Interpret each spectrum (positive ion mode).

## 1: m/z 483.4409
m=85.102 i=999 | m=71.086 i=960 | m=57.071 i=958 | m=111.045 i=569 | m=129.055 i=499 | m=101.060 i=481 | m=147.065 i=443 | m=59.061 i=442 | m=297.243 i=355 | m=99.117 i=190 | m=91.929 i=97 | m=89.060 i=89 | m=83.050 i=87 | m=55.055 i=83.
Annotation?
Likely formula C30H58O4 ([M+H]+, ion C30H59O4+). Likely class: Fatty Acyls. Estimated probability 0.98. Retention 261 s.
Peak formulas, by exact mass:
- 55.055 C4H7+
- 57.071 C4H9+
- 71.086 C5H11+
- 83.050 C5H7O+
- 85.102 C6H13+
- 99.117 C7H15+
- 101.060 C5H9O2+
- 111.045 C6H7O2+
- 129.055 C6H9O3+
- 147.065 C6H11O4+
- 297.243 C18H33O3+
Structure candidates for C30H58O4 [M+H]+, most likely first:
- bis(10-methylundecyl) hexanedioate, CC(C)CCCCCCCCCOC(=O)CCCCC(=O)OCCCCCCCCCC(C)C: 0.24
- didodecyl hexanedioate, CCCCCCCCCCCCOC(=O)CCCCC(=O)OCCCCCCCCCCCC: 0.09
- bis(2-ethyldecyl) hexanedioate, CCCCCCCCC(CC)COC(=O)CCCCC(=O)OCC(CC)CCCCCCCC: 0.05
- bis(2-butyloctyl) hexanedioate, CCCCCCC(CCCC)COC(=O)CCCCC(=O)OCC(CCCC)CCCCCC: 0.04
- other: 0.58

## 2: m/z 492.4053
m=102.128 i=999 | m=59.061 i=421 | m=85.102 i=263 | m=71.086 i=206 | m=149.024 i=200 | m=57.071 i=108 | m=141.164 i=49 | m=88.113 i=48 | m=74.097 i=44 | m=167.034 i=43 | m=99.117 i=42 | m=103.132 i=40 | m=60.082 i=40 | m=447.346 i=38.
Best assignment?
Composition C30H54NO4+; not identified further. Likely class: Benzene and substituted derivatives. Estimated probability 0.97. Retention 244 s.
Peak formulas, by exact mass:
- 57.071 C4H9+
- 71.086 C5H11+
- 85.102 C6H13+
- 99.117 C7H15+
- 141.164 C10H21+
- 149.024 C8H5O3+
- 167.034 C8H7O4+

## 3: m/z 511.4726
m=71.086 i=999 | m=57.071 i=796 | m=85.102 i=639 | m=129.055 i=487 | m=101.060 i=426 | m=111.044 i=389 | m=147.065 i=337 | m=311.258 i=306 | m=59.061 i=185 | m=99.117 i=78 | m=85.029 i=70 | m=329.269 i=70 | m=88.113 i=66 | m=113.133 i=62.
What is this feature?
Composition C32H63O4+; not identified further. Likely class: Fatty Acyls. Estimated probability 0.99. Retention 239 s.
Peak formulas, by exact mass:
- 57.071 C4H9+
- 71.086 C5H11+
- 85.029 C4H5O2+
- 85.102 C6H13+
- 99.117 C7H15+
- 101.060 C5H9O2+
- 111.044 C6H7O2+
- 113.133 C8H17+
- 129.055 C6H9O3+
- 147.065 C6H11O4+
- 311.258 C19H35O3+
- 329.269 C19H37O4+

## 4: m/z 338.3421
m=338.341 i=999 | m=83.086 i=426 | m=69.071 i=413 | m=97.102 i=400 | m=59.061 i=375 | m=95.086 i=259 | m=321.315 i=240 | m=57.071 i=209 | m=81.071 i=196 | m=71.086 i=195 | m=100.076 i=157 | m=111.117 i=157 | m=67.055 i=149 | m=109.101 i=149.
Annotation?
Composition C22H44NO+; not identified further. May be an in-source fragment. Estimated probability 0.97. Retention 256 s.
Peak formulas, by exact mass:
- 57.071 C4H9+
- 67.055 C5H7+
- 69.071 C5H9+
- 71.086 C5H11+
- 81.071 C6H9+
- 83.086 C6H11+
- 95.086 C7H11+
- 97.102 C7H13+
- 100.076 C5H10NO+
- 109.101 C8H13+
- 111.117 C8H15+
- 321.315 C22H41O+ (loss of NH3)
- 338.341 C22H44NO+ (precursor)

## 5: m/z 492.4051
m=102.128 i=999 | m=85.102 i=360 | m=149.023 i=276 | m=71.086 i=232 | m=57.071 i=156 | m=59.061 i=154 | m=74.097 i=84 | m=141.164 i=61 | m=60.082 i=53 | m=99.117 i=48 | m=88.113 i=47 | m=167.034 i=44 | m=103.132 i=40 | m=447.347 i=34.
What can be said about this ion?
Composition C30H54NO4+; not identified further. Likely class: Benzene and substituted derivatives. Estimated probability 0.97. Retention 262 s.
Peak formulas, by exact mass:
- 57.071 C4H9+
- 71.086 C5H11+
- 85.102 C6H13+
- 99.117 C7H15+
- 141.164 C10H21+
- 149.023 C8H5O3+
- 167.034 C8H7O4+

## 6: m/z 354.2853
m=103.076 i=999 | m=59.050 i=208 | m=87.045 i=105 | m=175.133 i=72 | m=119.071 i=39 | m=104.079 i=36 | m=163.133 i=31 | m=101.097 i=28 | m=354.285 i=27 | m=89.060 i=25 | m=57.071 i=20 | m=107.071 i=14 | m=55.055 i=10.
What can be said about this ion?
Likely formula C17H36O6 ([M+NH4]+, ion C17H40NO6+). Likely class: Organooxygen compounds. Estimated probability 0.95. Retention 236 s.
Peak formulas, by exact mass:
- 59.050 C3H7O+
- 87.045 C4H7O2+
- 103.076 C5H11O2+
- 175.133 C9H19O3+
- 354.285 C17H40NO6+ (precursor)
Structure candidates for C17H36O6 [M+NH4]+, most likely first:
- CCCCOCCOCCOCOCCOCCOCCCC: 0.42
- other: 0.58

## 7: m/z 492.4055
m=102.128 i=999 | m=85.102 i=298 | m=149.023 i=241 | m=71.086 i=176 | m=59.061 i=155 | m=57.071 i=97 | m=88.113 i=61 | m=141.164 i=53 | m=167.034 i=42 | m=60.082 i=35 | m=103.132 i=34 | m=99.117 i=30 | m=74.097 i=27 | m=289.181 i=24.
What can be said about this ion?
Composition C30H54NO4+; not identified further. Likely class: Benzene and substituted derivatives. Estimated probability 0.97. Retention 235 s.
Peak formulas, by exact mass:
- 57.071 C4H9+
- 71.086 C5H11+
- 85.102 C6H13+
- 141.164 C10H21+
- 149.023 C8H5O3+
- 167.034 C8H7O4+

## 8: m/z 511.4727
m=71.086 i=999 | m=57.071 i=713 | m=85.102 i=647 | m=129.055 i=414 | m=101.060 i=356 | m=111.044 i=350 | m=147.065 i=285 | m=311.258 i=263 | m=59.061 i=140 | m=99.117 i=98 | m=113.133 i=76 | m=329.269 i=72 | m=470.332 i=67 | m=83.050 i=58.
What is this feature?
Composition C32H63O4+; not identified further. Estimated probability 0.98. Retention 248 s.
Peak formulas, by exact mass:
- 57.071 C4H9+
- 71.086 C5H11+
- 83.050 C5H7O+
- 85.102 C6H13+
- 99.117 C7H15+
- 101.060 C5H9O2+
- 111.044 C6H7O2+
- 113.133 C8H17+
- 129.055 C6H9O3+
- 147.065 C6H11O4+
- 311.258 C19H35O3+
- 329.269 C19H37O4+

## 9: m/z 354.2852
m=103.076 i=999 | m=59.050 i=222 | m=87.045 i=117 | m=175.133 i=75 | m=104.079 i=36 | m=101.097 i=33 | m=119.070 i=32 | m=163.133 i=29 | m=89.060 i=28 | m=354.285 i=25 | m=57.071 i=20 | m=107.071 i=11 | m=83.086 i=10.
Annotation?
Likely formula C17H36O6 ([M+NH4]+, ion C17H40NO6+). Likely class: Organooxygen compounds. Estimated probability 0.95. Retention 227 s.
Peak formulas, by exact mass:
- 59.050 C3H7O+
- 87.045 C4H7O2+
- 103.076 C5H11O2+
- 175.133 C9H19O3+
- 354.285 C17H40NO6+ (precursor)
Structure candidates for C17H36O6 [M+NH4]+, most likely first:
- CCCCOCCOCCOCOCCOCCOCCCC: 0.42
- other: 0.58

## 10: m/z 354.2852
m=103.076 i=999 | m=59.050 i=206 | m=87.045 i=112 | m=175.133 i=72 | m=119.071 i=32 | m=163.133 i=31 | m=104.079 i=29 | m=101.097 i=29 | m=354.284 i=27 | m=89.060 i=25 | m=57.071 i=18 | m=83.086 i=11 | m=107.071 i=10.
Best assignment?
Likely formula C17H36O6 ([M+NH4]+, ion C17H40NO6+). Likely class: Organooxygen compounds. Estimated probability 0.95. Retention 218 s.
Peak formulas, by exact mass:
- 59.050 C3H7O+
- 87.045 C4H7O2+
- 103.076 C5H11O2+
- 175.133 C9H19O3+
- 354.284 C17H40NO6+ (precursor)
Structure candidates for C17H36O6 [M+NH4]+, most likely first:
- CCCCOCCOCCOCOCCOCCOCCCC: 0.42
- other: 0.58

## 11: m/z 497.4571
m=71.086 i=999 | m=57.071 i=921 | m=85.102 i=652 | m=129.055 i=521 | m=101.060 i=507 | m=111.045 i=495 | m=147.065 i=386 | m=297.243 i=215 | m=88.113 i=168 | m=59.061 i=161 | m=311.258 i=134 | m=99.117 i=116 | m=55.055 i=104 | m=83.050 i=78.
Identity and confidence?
Composition C31H61O4+; not identified further. Likely class: Fatty Acyls. Estimated probability 0.99. Retention 235 s.
Peak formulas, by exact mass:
- 55.055 C4H7+
- 57.071 C4H9+
- 71.086 C5H11+
- 83.050 C5H7O+
- 85.102 C6H13+
- 99.117 C7H15+
- 101.060 C5H9O2+
- 111.045 C6H7O2+
- 129.055 C6H9O3+
- 147.065 C6H11O4+
- 297.243 C18H33O3+
- 311.258 C19H35O3+

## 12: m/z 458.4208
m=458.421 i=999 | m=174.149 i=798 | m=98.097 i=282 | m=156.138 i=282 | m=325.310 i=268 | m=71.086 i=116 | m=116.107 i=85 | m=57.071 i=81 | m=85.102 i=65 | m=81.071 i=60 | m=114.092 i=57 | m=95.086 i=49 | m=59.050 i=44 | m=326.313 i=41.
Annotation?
Composition C27H56NO4+; not identified further. Estimated probability 0.97. Retention 244 s.
Peak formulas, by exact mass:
- 57.071 C4H9+
- 59.050 C3H7O+
- 71.086 C5H11+
- 81.071 C6H9+
- 85.102 C6H13+
- 95.086 C7H11+
- 98.097 C6H12N+
- 114.092 C6H12NO+
- 116.107 C6H14NO+
- 156.138 C9H18NO+
- 174.149 C9H20NO2+
- 325.310 C21H41O2+
- 458.421 C27H56NO4+ (precursor)

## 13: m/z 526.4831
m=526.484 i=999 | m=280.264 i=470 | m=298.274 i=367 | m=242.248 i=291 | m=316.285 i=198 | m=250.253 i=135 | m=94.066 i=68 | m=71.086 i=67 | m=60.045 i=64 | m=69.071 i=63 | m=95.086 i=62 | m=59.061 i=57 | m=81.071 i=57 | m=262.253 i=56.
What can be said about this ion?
Composition C32H64NO4+; not identified further. Estimated probability 0.95. Retention 262 s.
Peak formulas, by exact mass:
- 60.045 C2H6NO+
- 69.071 C5H9+
- 71.086 C5H11+
- 81.071 C6H9+
- 94.066 C6H8N+
- 95.086 C7H11+
- 242.248 C15H32NO+
- 250.253 C17H32N+
- 262.253 C18H32N+
- 280.264 C18H34NO+
- 298.274 C18H36NO2+
- 316.285 C18H38NO3+
- 526.484 C32H64NO4+ (precursor)

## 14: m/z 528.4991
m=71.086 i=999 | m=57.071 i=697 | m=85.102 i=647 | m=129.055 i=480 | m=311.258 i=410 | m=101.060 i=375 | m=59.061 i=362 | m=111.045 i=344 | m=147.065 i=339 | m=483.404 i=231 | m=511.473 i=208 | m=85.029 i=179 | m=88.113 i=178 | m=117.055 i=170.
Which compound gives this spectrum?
Composition C32H66NO4+; not identified further. Likely class: Fatty Acyls. Estimated probability 0.95. Retention 245 s.
Peak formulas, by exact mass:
- 57.071 C4H9+
- 71.086 C5H11+
- 85.029 C4H5O2+
- 85.102 C6H13+
- 101.060 C5H9O2+
- 111.045 C6H7O2+
- 117.055 C5H9O3+
- 129.055 C6H9O3+
- 147.065 C6H11O4+
- 511.473 C32H63O4+ (loss of NH3)

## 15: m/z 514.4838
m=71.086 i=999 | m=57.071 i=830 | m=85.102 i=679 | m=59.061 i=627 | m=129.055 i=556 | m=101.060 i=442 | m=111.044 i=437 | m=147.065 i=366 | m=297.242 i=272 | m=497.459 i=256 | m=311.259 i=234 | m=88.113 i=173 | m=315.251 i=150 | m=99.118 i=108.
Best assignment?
Likely formula C31H60O4 ([M+NH4]+, ion C31H64NO4+). Likely class: Fatty Acyls. Estimated probability 0.99. Retention 235 s.
Peak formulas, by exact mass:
- 57.071 C4H9+
- 71.086 C5H11+
- 85.102 C6H13+
- 99.118 C7H15+
- 101.060 C5H9O2+
- 111.044 C6H7O2+
- 129.055 C6H9O3+
- 147.065 C6H11O4+
- 497.459 C31H61O4+ (loss of NH3)
Structure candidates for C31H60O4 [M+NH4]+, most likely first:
- 1-O-dodecyl 6-O-tridecyl hexanedioate, CCCCCCCCCCCCCOC(=O)CCCCC(=O)OCCCCCCCCCCCC: 0.11
- CC(C)CCCCCCCCCCOC(=O)CCCCC(=O)OCCCCCCCCCC(C)C (in silico): 0.04
- other: 0.85

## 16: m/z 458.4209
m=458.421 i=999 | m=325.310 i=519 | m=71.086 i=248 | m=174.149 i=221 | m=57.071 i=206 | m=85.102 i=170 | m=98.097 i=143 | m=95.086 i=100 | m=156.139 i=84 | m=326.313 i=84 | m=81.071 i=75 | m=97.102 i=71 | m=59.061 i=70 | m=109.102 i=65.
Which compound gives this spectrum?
Composition C27H56NO4+; not identified further. Likely class: Fatty Acyls. Estimated probability 0.98. Retention 231 s.
Peak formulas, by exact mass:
- 57.071 C4H9+
- 71.086 C5H11+
- 81.071 C6H9+
- 85.102 C6H13+
- 95.086 C7H11+
- 97.102 C7H13+
- 98.097 C6H12N+
- 109.102 C8H13+
- 156.139 C9H18NO+
- 174.149 C9H20NO2+
- 325.310 C21H41O2+
- 458.421 C27H56NO4+ (precursor)

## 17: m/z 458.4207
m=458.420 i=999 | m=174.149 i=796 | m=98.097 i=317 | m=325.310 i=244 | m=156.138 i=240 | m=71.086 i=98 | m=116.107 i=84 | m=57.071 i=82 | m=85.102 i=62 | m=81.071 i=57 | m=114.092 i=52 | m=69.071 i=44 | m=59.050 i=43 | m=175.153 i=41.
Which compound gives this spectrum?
Composition C27H56NO4+; not identified further. Likely class: Fatty Acyls. Estimated probability 0.97. Retention 259 s.
Peak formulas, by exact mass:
- 57.071 C4H9+
- 59.050 C3H7O+
- 69.071 C5H9+
- 71.086 C5H11+
- 81.071 C6H9+
- 85.102 C6H13+
- 98.097 C6H12N+
- 114.092 C6H12NO+
- 116.107 C6H14NO+
- 156.138 C9H18NO+
- 174.149 C9H20NO2+
- 325.310 C21H41O2+
- 458.420 C27H56NO4+ (precursor)

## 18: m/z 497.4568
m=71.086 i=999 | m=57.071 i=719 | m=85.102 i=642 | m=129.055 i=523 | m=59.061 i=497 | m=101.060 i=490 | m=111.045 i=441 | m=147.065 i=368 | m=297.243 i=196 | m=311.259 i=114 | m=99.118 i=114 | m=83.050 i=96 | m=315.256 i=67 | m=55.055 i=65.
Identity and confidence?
Composition C31H61O4+; not identified further. Likely class: Fatty Acyls. Estimated probability 0.99. Retention 217 s.
Peak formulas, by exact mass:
- 55.055 C4H7+
- 57.071 C4H9+
- 71.086 C5H11+
- 83.050 C5H7O+
- 85.102 C6H13+
- 99.118 C7H15+
- 101.060 C5H9O2+
- 111.045 C6H7O2+
- 129.055 C6H9O3+
- 147.065 C6H11O4+
- 297.243 C18H33O3+
- 311.259 C19H35O3+
- 315.256 C18H35O4+

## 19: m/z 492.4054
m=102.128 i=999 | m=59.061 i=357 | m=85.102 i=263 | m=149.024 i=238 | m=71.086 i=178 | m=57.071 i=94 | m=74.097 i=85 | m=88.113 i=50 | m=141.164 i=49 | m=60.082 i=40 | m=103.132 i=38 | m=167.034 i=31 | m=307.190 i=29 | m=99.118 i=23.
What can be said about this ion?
Composition C30H54NO4+; not identified further. Likely class: Benzene and substituted derivatives. Estimated probability 0.97. Retention 253 s.
Peak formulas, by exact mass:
- 57.071 C4H9+
- 71.086 C5H11+
- 85.102 C6H13+
- 141.164 C10H21+
- 149.024 C8H5O3+

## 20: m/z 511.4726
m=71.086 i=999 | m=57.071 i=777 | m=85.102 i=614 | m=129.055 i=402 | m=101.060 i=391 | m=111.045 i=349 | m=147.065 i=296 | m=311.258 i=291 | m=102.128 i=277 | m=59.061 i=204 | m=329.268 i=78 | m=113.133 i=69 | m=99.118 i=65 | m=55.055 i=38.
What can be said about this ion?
Composition C32H63O4+; not identified further. Likely class: Fatty Acyls. Estimated probability 0.99. Retention 230 s.
Peak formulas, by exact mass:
- 57.071 C4H9+
- 71.086 C5H11+
- 85.102 C6H13+
- 99.118 C7H15+
- 101.060 C5H9O2+
- 111.045 C6H7O2+
- 113.133 C8H17+
- 129.055 C6H9O3+
- 147.065 C6H11O4+
- 311.258 C19H35O3+

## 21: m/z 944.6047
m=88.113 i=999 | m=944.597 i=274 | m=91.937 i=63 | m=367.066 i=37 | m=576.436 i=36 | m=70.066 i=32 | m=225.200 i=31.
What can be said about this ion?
Not annotated. Retention 236 s.

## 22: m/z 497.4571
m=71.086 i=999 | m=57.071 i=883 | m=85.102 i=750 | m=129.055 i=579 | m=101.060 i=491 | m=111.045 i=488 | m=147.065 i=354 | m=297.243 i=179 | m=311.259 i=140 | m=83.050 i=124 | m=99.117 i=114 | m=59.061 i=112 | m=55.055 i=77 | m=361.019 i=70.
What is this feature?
Composition C31H61O4+; not identified further. Likely class: Fatty Acyls. Estimated probability 0.98. Retention 253 s.
Peak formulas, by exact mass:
- 55.055 C4H7+
- 57.071 C4H9+
- 71.086 C5H11+
- 83.050 C5H7O+
- 85.102 C6H13+
- 99.117 C7H15+
- 101.060 C5H9O2+
- 111.045 C6H7O2+
- 129.055 C6H9O3+
- 147.065 C6H11O4+
- 297.243 C18H33O3+
- 311.259 C19H35O3+

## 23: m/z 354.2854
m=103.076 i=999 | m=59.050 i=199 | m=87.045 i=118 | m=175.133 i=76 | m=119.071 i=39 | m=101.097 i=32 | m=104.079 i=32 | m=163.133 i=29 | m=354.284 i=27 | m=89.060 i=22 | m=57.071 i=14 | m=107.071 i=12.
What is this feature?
Likely formula C17H36O6 ([M+NH4]+, ion C17H40NO6+). Likely class: Organooxygen compounds. Estimated probability 0.95. Retention 255 s.
Peak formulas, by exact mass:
- 59.050 C3H7O+
- 87.045 C4H7O2+
- 103.076 C5H11O2+
- 175.133 C9H19O3+
- 354.284 C17H40NO6+ (precursor)
Structure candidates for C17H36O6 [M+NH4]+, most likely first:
- CCCCOCCOCCOCOCCOCCOCCCC: 0.42
- other: 0.58

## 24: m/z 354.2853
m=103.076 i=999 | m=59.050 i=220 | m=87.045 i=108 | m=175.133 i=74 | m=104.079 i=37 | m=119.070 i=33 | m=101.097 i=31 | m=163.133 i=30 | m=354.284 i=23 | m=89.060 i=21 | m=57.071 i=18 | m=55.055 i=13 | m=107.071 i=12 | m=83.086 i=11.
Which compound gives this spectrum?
Likely formula C17H36O6 ([M+NH4]+, ion C17H40NO6+). Likely class: Organooxygen compounds. Estimated probability 0.95. Retention 246 s.
Peak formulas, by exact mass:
- 59.050 C3H7O+
- 87.045 C4H7O2+
- 103.076 C5H11O2+
- 175.133 C9H19O3+
- 354.284 C17H40NO6+ (precursor)
Structure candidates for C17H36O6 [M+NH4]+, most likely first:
- CCCCOCCOCCOCOCCOCCOCCCC: 0.42
- other: 0.58

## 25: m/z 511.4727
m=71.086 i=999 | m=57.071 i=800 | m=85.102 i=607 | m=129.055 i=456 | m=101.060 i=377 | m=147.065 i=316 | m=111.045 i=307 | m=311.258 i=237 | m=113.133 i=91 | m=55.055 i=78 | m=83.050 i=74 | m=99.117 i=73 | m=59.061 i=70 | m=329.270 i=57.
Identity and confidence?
Composition C32H63O4+; not identified further. Likely class: Fatty Acyls. Estimated probability 0.99. Retention 257 s.
Peak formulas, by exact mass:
- 55.055 C4H7+
- 57.071 C4H9+
- 71.086 C5H11+
- 83.050 C5H7O+
- 85.102 C6H13+
- 99.117 C7H15+
- 101.060 C5H9O2+
- 111.045 C6H7O2+
- 113.133 C8H17+
- 129.055 C6H9O3+
- 147.065 C6H11O4+
- 311.258 C19H35O3+
- 329.270 C19H37O4+

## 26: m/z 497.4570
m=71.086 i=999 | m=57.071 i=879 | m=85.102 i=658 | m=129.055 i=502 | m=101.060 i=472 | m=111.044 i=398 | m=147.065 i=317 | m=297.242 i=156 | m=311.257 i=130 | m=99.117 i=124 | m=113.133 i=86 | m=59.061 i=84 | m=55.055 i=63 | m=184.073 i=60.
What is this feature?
Composition C31H61O4+; not identified further. Likely class: Fatty Acyls. Estimated probability 0.99. Retention 244 s.
Peak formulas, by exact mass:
- 55.055 C4H7+
- 57.071 C4H9+
- 71.086 C5H11+
- 85.102 C6H13+
- 99.117 C7H15+
- 101.060 C5H9O2+
- 111.044 C6H7O2+
- 113.133 C8H17+
- 129.055 C6H9O3+
- 147.065 C6H11O4+
- 297.242 C18H33O3+

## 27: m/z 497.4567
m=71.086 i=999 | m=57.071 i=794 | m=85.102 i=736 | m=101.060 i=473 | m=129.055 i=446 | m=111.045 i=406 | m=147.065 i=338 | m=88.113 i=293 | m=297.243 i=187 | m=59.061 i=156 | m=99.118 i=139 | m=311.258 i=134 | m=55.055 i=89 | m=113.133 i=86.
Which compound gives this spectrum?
Composition C31H61O4+; not identified further. Likely class: Fatty Acyls. Estimated probability 0.99. Retention 226 s.
Peak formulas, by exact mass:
- 55.055 C4H7+
- 57.071 C4H9+
- 71.086 C5H11+
- 85.102 C6H13+
- 99.118 C7H15+
- 101.060 C5H9O2+
- 111.045 C6H7O2+
- 113.133 C8H17+
- 129.055 C6H9O3+
- 147.065 C6H11O4+
- 297.243 C18H33O3+
- 311.258 C19H35O3+

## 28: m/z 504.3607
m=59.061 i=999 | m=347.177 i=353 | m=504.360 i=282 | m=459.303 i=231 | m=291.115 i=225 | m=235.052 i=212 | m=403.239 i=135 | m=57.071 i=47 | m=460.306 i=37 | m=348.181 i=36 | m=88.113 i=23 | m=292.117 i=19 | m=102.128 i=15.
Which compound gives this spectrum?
Not annotated. Retention 241 s.

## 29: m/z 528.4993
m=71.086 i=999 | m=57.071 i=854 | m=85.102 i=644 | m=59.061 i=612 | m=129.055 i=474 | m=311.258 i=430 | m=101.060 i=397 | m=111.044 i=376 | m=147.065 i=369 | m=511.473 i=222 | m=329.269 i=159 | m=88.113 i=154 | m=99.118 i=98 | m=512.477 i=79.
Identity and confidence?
Composition C32H66NO4+; not identified further. Likely class: Fatty Acyls. Estimated probability 0.95. Retention 223 s.
Peak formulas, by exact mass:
- 57.071 C4H9+
- 71.086 C5H11+
- 85.102 C6H13+
- 99.118 C7H15+
- 101.060 C5H9O2+
- 111.044 C6H7O2+
- 129.055 C6H9O3+
- 147.065 C6H11O4+
- 329.269 C19H37O4+
- 511.473 C32H63O4+ (loss of NH3)

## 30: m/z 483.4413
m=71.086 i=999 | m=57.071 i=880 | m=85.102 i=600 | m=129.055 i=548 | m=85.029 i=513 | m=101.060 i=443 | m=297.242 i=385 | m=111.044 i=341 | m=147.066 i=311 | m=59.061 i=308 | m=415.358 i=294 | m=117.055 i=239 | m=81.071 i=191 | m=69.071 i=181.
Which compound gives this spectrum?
Likely formula C30H58O4 ([M+H]+, ion C30H59O4+). Estimated probability 0.93. Retention 250 s.
Peak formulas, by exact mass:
- 57.071 C4H9+
- 69.071 C5H9+
- 71.086 C5H11+
- 81.071 C6H9+
- 85.029 C4H5O2+
- 85.102 C6H13+
- 101.060 C5H9O2+
- 111.044 C6H7O2+
- 117.055 C5H9O3+
- 129.055 C6H9O3+
- 147.066 C6H11O4+
Structure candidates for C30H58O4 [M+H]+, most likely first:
- bis(10-methylundecyl) hexanedioate, CC(C)CCCCCCCCCOC(=O)CCCCC(=O)OCCCCCCCCCC(C)C: 0.24
- didodecyl hexanedioate, CCCCCCCCCCCCOC(=O)CCCCC(=O)OCCCCCCCCCCCC: 0.09
- bis(2-ethyldecyl) hexanedioate, CCCCCCCCC(CC)COC(=O)CCCCC(=O)OCC(CC)CCCCCCCC: 0.05
- bis(2-butyloctyl) hexanedioate, CCCCCCC(CCCC)COC(=O)CCCCC(=O)OCC(CCCC)CCCCCC: 0.04
- other: 0.58

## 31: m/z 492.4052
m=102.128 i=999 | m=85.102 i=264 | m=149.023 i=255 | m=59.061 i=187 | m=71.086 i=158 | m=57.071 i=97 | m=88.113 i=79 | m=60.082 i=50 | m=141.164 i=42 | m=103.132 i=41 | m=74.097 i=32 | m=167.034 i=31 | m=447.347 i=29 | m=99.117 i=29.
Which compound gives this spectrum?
Composition C30H54NO4+; not identified further. Estimated probability 0.97. Retention 226 s.
Peak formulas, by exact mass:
- 57.071 C4H9+
- 71.086 C5H11+
- 85.102 C6H13+
- 141.164 C10H21+
- 149.023 C8H5O3+

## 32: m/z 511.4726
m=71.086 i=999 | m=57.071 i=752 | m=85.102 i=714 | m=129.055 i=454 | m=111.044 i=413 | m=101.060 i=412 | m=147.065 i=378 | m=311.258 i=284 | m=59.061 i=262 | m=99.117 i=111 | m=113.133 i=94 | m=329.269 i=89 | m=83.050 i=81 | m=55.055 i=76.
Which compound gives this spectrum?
Composition C32H63O4+; not identified further. Likely class: Fatty Acyls. Estimated probability 0.98. Retention 220 s.
Peak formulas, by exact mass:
- 55.055 C4H7+
- 57.071 C4H9+
- 71.086 C5H11+
- 83.050 C5H7O+
- 85.102 C6H13+
- 99.117 C7H15+
- 101.060 C5H9O2+
- 111.044 C6H7O2+
- 113.133 C8H17+
- 129.055 C6H9O3+
- 147.065 C6H11O4+
- 311.258 C19H35O3+
- 329.269 C19H37O4+

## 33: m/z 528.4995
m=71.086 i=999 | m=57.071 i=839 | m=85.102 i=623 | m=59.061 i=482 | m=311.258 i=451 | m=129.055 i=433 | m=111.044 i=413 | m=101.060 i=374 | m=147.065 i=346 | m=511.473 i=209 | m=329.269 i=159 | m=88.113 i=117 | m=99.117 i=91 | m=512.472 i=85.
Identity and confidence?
Composition C32H66NO4+; not identified further. Estimated probability 0.95. Retention 255 s.
Peak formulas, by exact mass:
- 57.071 C4H9+
- 71.086 C5H11+
- 85.102 C6H13+
- 99.117 C7H15+
- 101.060 C5H9O2+
- 111.044 C6H7O2+
- 129.055 C6H9O3+
- 147.065 C6H11O4+
- 329.269 C19H37O4+
- 511.473 C32H63O4+ (loss of NH3)
- 512.472 C31H62NO4+ (loss of CH4)

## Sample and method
Species: Homo sapiens
Material: plasma
Extract: chloroform/methanol (2:1)
Dataset: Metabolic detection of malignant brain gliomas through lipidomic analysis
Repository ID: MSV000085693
